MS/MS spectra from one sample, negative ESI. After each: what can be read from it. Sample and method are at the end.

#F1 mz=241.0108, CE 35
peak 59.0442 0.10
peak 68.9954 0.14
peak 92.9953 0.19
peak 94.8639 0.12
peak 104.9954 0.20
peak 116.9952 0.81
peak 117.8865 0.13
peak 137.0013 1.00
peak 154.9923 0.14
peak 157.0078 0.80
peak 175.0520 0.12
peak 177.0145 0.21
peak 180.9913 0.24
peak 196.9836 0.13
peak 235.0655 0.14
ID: Ion formula C6H4F7O2-; adduct and structure open. (p = 1.00). RT = 5.8 min.
Fragment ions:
m/z 68.9954 CF3-
m/z 92.9953 C3F3-
m/z 104.9954 C4F3-
m/z 116.9952 C5F3-
m/z 137.0013 C5HF4-
m/z 157.0078 C5H2F5- (CH2F2O2 lost)
m/z 177.0145 C5H3F6- (CHFO2 lost)
m/z 196.9836 C4F7O- (C2H4O lost)

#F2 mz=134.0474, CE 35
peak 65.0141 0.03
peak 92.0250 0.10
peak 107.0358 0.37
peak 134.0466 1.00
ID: [M-H]- of C5H5N5: Adenine, Nc1nc[nH]c2ncnc1-2. (p = 0.95). RT = 5.6 min.
Fragment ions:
m/z 65.0141 C3HN2- (C2H3N3 lost)
m/z 92.0250 C4H2N3- (CH2N2 lost)
m/z 107.0358 C4H3N4- (HCN lost)
m/z 134.0466 precursor
Possible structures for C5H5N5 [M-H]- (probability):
Adenine, Nc1nc[nH]c2ncnc1-2: 0.95
other: 0.05

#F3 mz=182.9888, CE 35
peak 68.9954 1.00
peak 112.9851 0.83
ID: Ion formula C3HF6O2-; adduct and structure open. Class: Organooxygen compounds. (p = 0.92). RT = 5.7 min.
Fragment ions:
m/z 68.9954 CF3-
m/z 112.9851 C2F3O2- (CHF3 lost)

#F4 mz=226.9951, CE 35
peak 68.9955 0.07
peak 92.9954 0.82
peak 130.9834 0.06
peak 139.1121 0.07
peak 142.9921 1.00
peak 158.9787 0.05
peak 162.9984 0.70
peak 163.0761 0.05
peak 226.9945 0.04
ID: Ion formula C5H2F7O2-; adduct and structure open. (p = 0.99). RT = 5.8 min.
Fragment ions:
m/z 68.9955 CF3-
m/z 92.9954 C3F3-
m/z 142.9921 C4F5- (CH2F2O2 lost)
m/z 162.9984 C4HF6- (CHFO2 lost)
m/z 226.9945 precursor

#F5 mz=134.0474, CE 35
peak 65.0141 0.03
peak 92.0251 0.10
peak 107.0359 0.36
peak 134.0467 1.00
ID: [M-H]- of C5H5N5: Adenine, Nc1nc[nH]c2ncnc1-2. (p = 0.95). RT = 5.8 min.
Fragment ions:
m/z 65.0141 C3HN2- (C2H3N3 lost)
m/z 92.0251 C4H2N3- (CH2N2 lost)
m/z 107.0359 C4H3N4- (HCN lost)
m/z 134.0467 precursor
Possible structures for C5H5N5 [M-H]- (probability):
Adenine, Nc1nc[nH]c2ncnc1-2: 0.95
other: 0.05

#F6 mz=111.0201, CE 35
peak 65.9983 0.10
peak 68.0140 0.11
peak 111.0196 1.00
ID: Ion C4H3N2O2-, likely [M-H]- of C4H4N2O2; structure open. (p = 0.98). RT = 5.8 min.
Fragment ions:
m/z 65.9983 C3NO- (CH3NO lost)
m/z 68.0140 C3H2NO- (HNCO lost)
m/z 111.0196 precursor
Possible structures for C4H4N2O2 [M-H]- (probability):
Uracil, O=c1cc[nH]c(=O)[nH]1: 0.07
Cellocidin, NC(=O)C#CC(N)=O: 0.05
3-cyano-2-oxopropanamide, N#CCC(=O)C(N)=O: 0.04
4-hydroxy-1H-pyrimidin-6-one, O=c1cc(O)nc[nH]1: 0.04
other: 0.80

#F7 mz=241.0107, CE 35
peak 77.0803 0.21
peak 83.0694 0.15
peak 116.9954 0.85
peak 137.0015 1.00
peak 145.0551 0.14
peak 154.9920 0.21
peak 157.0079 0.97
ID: Ion formula C6H4F7O2-; adduct and structure open. (p = 1.00). RT = 5.6 min.
Fragment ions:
m/z 116.9954 C5F3-
m/z 137.0015 C5HF4-
m/z 154.9920 C5F5- (CH4F2O2 lost)
m/z 157.0079 C5H2F5- (CH2F2O2 lost)

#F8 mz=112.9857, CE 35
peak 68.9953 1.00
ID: Ion formula C2F3O2-; adduct and structure open. Class: Carboxylic acids and derivatives. Possibly formed in the source. (p = 0.97). RT = 5.6 min.
Fragment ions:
m/z 68.9953 CF3- (CO2 lost)

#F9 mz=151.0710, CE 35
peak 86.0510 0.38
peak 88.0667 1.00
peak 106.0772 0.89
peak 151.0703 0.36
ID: No annotation. RT = 5.8 min

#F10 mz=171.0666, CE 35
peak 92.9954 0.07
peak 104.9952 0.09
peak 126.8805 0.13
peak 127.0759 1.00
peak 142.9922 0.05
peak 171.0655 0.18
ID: Ion C8H11O4-, likely [M-H]- of C8H12O4; structure open. (p = 0.99). RT = 5.7 min.
Fragment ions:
m/z 127.0759 C7H11O2- (CO2 lost)
m/z 171.0655 precursor
Possible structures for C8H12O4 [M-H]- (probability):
1,4-Cyclohexanedicarboxylic acid, O=C(O)C1CCC(C(=O)O)CC1: 0.31
1,3-Cyclohexanedicarboxylic acid, O=C(O)C1CCCC(C(=O)O)C1: 0.06
cyclohexane-1,1-dicarboxylic acid, O=C(O)C1(C(=O)O)CCCCC1: 0.05
1,2-Cyclohexanedicarboxylic acid, O=C(O)C1CCCCC1C(=O)O: 0.04
other: 0.54

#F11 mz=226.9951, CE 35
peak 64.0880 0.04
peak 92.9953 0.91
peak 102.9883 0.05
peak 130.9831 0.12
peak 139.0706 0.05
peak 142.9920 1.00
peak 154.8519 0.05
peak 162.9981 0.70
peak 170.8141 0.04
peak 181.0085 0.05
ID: Ion formula C5H2F7O2-; adduct and structure open. (p = 0.99). RT = 5.7 min.
Fragment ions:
m/z 92.9953 C3F3-
m/z 142.9920 C4F5- (CH2F2O2 lost)
m/z 162.9981 C4HF6- (CHFO2 lost)

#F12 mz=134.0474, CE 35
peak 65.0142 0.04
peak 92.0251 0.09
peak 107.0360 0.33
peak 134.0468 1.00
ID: [M-H]- of C5H5N5: Adenine, Nc1nc[nH]c2ncnc1-2. (p = 0.95). RT = 5.6 min.
Fragment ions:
m/z 65.0142 C3HN2- (C2H3N3 lost)
m/z 92.0251 C4H2N3- (CH2N2 lost)
m/z 107.0360 C4H3N4- (HCN lost)
m/z 134.0468 precursor
Possible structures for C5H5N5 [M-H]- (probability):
Adenine, Nc1nc[nH]c2ncnc1-2: 0.95
other: 0.05

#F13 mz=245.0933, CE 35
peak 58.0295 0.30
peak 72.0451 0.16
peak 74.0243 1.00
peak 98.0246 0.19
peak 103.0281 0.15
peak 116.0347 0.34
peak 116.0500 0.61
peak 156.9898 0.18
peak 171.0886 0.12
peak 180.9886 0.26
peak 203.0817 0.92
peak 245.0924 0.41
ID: Level 3: C13H14N2O3 | [M-H]- | N-Acetyltryptophan or isomer | c1cccc2c(CC(N=C(C)O)C(=O)O)c[nH]c12. Class: Organic acids and derivatives > Carboxylic acids and derivatives. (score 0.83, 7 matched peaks). RT = 5.7 min.
Fragment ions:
m/z 58.0295 C2H4NO-
m/z 72.0451 C3H6NO-
m/z 74.0243 C2H4NO2-
m/z 98.0246 C4H4NO2-
m/z 116.0347 C4H6NO3-
m/z 116.0500 C8H6N-
m/z 203.0817 C11H11N2O2- (C2H2O lost)
m/z 245.0924 precursor

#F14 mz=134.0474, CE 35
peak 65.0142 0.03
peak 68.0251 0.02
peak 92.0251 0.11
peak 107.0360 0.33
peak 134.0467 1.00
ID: [M-H]- of C5H5N5: Adenine, Nc1nc[nH]c2ncnc1-2. (p = 0.95). RT = 5.7 min.
Fragment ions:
m/z 65.0142 C3HN2- (C2H3N3 lost)
m/z 92.0251 C4H2N3- (CH2N2 lost)
m/z 107.0360 C4H3N4- (HCN lost)
m/z 134.0467 precursor
Possible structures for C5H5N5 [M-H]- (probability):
Adenine, Nc1nc[nH]c2ncnc1-2: 0.95
other: 0.05

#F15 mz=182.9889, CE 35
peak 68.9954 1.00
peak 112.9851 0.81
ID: Ion formula C3HF6O2-; adduct and structure open. Class: Organooxygen compounds. (p = 0.92). RT = 5.8 min.
Fragment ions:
m/z 68.9954 CF3-
m/z 112.9851 C2F3O2- (CHF3 lost)

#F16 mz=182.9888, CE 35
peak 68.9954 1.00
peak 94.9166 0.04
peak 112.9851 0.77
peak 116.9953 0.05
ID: Ion formula C3HF6O2-; adduct and structure open. Class: Organooxygen compounds. (p = 0.92). RT = 5.7 min.
Fragment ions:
m/z 68.9954 CF3-
m/z 112.9851 C2F3O2- (CHF3 lost)

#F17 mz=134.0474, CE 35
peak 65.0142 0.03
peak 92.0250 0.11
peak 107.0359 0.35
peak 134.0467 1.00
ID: Level 2: Adenine | C5H5N5 | [M-H]- | Nc1ncnc2[nH]cnc12. (Organoheterocyclic compounds / Imidazopyrimidines). RT = 5.7 min.
Fragment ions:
m/z 65.0142 C3HN2- (C2H3N3 lost)
m/z 92.0250 C4H2N3- (CH2N2 lost)
m/z 107.0359 C4H3N4- (HCN lost)
m/z 134.0467 precursor

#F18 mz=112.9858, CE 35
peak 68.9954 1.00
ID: Ion formula C2F3O2-; adduct and structure open. Class: Carboxylic acids and derivatives. Possibly formed in the source. (p = 0.97). RT = 5.7 min.
Fragment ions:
m/z 68.9954 CF3- (CO2 lost)

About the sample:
Sample origin: Homo sapiens
MS platform: Thermo Orbitrap Fusion Lumos Tribrid
Study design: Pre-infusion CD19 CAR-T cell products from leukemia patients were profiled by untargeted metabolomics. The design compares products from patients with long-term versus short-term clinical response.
Material: pre-infusion CD19 CAR-T cells
Method: reversed-phase negative mode
Clinical group: leukemia
This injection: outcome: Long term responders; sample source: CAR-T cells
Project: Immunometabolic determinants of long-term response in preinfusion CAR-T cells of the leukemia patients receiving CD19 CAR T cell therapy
